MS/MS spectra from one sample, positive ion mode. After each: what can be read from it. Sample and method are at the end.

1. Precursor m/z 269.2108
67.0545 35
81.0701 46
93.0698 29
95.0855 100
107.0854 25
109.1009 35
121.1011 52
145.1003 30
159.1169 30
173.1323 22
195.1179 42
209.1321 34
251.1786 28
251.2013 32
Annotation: Ion formula C16H29O3+; adduct and structure open. Eluted at 281 s.

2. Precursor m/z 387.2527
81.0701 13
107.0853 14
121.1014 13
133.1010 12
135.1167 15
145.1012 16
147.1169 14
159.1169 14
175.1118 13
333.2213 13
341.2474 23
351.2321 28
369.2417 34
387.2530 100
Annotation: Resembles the [M+H-2H2O]+ spectrum of Muricholic acid (CC(CCC(=O)O)C1CCC2C3C(O)C(O)C4CC(O)CCC4(C)C3CCC12C, m/z 373.2737); the precursor differs by +O -H2. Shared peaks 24, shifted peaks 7. Ion formula C24H35O4+. The formula is firmer than the structure. Eluted at 289 s.

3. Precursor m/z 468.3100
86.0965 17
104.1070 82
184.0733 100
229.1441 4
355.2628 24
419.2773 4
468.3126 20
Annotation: Ion formula C22H47NO7P+; adduct and structure open. Likely class: Glycerophospholipids. Eluted at 337 s.

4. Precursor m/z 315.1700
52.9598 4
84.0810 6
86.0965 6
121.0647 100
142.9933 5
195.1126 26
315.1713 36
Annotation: Ion formula C18H23N2O3+; adduct and structure open. Eluted at 129 s.

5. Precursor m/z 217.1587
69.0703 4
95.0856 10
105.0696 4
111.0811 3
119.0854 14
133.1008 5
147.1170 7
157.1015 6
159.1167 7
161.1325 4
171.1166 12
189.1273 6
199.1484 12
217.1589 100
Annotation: Ion formula C15H21O+; adduct and structure open. Eluted at 279 s.

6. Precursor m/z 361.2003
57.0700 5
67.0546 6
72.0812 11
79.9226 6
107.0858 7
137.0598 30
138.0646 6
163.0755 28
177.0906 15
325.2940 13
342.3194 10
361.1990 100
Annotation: Ion formula C21H29O5+; adduct and structure open. Eluted at 283 s.
Candidates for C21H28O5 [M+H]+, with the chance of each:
COc1cc(CCCCC(O)CCc2ccc(O)c(OC)c2)ccc1O 0.11
COc1cc(CCC(O)CC(O)CCc2ccc(O)c(C)c2)ccc1O 0.05
COc1ccc(CC(C)C(C)Cc2cc(O)c(OC)c(OC)c2)cc1O 0.05
none of these 0.79

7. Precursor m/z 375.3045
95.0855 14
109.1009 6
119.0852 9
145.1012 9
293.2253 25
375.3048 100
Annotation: Ion formula C28H39+; adduct and structure open. Eluted at 367 s.

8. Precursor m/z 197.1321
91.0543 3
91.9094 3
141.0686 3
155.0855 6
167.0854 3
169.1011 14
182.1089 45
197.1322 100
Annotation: Ion formula C15H17+; adduct and structure open. Eluted at 244 s.

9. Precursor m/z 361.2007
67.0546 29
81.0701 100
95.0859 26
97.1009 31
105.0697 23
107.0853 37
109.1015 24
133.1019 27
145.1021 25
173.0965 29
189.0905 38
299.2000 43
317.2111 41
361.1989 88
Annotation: Ion formula C21H29O5+; adduct and structure open. Eluted at 323 s.

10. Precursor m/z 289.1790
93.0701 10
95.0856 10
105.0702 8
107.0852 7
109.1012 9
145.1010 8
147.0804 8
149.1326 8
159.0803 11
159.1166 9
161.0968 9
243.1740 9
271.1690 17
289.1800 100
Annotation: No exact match. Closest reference: FA 18:4;O ([M+H-H2O]+ 275.2006), shifted by +13.9793 (+O -H2). 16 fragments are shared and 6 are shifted. Ion formula C18H25O3+. The link is tentative. Eluted at 197 s.

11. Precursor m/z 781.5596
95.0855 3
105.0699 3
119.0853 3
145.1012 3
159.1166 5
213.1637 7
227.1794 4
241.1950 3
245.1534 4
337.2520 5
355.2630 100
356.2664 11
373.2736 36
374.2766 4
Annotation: Ion formula C48H77O8+; adduct and structure open. Likely class: Steroids and steroid derivatives. Eluted at 256 s.

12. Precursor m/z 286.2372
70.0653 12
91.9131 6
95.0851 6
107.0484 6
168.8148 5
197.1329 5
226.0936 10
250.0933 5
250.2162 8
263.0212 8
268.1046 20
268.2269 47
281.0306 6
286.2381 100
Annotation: Likely formula C16H31NO3 ([M+H]+, ion C16H32NO3+). Eluted at 205 s.
Candidates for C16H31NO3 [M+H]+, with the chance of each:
CC1NC(CCCCCCCCCC(=O)O)CCC1O (in silico) 0.16
10-hydroxy-11-piperidin-1-ylundecanoic acid, O=C(O)CCCCCCCCC(O)CN1CCCCC1 0.07
none of these 0.77

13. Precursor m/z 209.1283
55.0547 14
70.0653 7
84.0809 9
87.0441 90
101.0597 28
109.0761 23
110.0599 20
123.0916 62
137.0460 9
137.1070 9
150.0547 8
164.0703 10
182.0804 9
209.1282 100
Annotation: Ion formula probably C11H17N2O2+. Eluted at 24 s.

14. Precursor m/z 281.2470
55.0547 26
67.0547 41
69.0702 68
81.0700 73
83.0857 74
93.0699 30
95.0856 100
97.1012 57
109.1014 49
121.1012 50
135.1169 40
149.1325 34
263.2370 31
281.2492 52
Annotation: C18H32O2, [M+H]+: FA 18:2 or an isomer (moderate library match). Belongs to fatty acid. Eluted at 360 s.

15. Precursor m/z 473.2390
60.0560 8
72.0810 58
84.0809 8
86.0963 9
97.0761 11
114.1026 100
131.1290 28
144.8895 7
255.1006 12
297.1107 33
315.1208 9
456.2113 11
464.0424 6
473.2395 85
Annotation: Likely formula C24H32N4O6 ([M+H]+, ion C24H33N4O6+). Eluted at 185 s.

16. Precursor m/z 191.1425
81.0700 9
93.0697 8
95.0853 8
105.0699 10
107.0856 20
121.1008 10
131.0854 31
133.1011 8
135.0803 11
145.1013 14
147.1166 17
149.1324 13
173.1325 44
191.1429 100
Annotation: Level 3: related to the [M+H-2H2O]+ ion of 5-hydroxyculmorin, CC1(C)C(O)CCC2(C)C3C(O)CC2(C)C(O)C31, with -C2H4 (-28.0313 Da). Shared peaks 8, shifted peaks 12. Ion formula C13H19O+. The link is tentative. Eluted at 275 s.

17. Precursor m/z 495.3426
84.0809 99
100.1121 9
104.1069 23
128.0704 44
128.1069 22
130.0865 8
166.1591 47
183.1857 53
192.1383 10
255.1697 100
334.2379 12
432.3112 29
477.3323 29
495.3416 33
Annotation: Ion formula C27H47N2O6+; adduct and structure open. Likely class: Carboxylic acids and derivatives. Eluted at 304 s.

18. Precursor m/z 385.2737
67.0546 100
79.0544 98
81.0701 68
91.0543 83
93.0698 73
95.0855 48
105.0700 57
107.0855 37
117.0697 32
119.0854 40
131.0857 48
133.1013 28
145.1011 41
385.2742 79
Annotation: Ion formula C25H37O3+; adduct and structure open. Eluted at 365 s.

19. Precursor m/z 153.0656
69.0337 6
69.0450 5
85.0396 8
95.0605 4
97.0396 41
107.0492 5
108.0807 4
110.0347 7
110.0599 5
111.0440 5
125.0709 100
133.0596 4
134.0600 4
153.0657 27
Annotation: Ion formula C7H9N2O2+; adduct and structure open. Eluted at 29 s.
Candidates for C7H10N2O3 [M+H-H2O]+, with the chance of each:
4-(2-oxo-1H-imidazol-3-yl)butanoic acid, O=C(O)CCCn1cc[nH]c1=O 0.18
none of these 0.82

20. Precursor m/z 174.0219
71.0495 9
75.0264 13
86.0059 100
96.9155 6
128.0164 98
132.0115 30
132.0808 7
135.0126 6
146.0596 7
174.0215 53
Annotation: Likely formula C6H7NO3S ([M+H]+, ion C6H8NO3S+). Eluted at 66 s.
Candidates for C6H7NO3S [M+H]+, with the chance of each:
CC(=O)C1=NC(C(=O)O)CS1 (in silico) 0.21
7-oxo-4-thia-1-azabicyclo[3.2.0]heptane-2-carboxylic acid, O=C(O)C1CSC2CC(=O)N21 0.07
none of these 0.72

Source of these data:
Sample origin: Mus musculus
MS platform: Q Exactive
This injection: method: C18 reverse phase, positive mode, Q Exactive; material: feces; strain: C57BL/6N; latitude and longitude as deposited: 40.10 N, 107.25 W; treatment: heat-killed Mycobacterium vaccae immunization (vs vehicle); time: day 48; social defeat: SHC; setting: chronic disruption of rhythms
Dataset: ONR Primary - Stool
Keywords: GNPS, stool, sleep, metabolomics
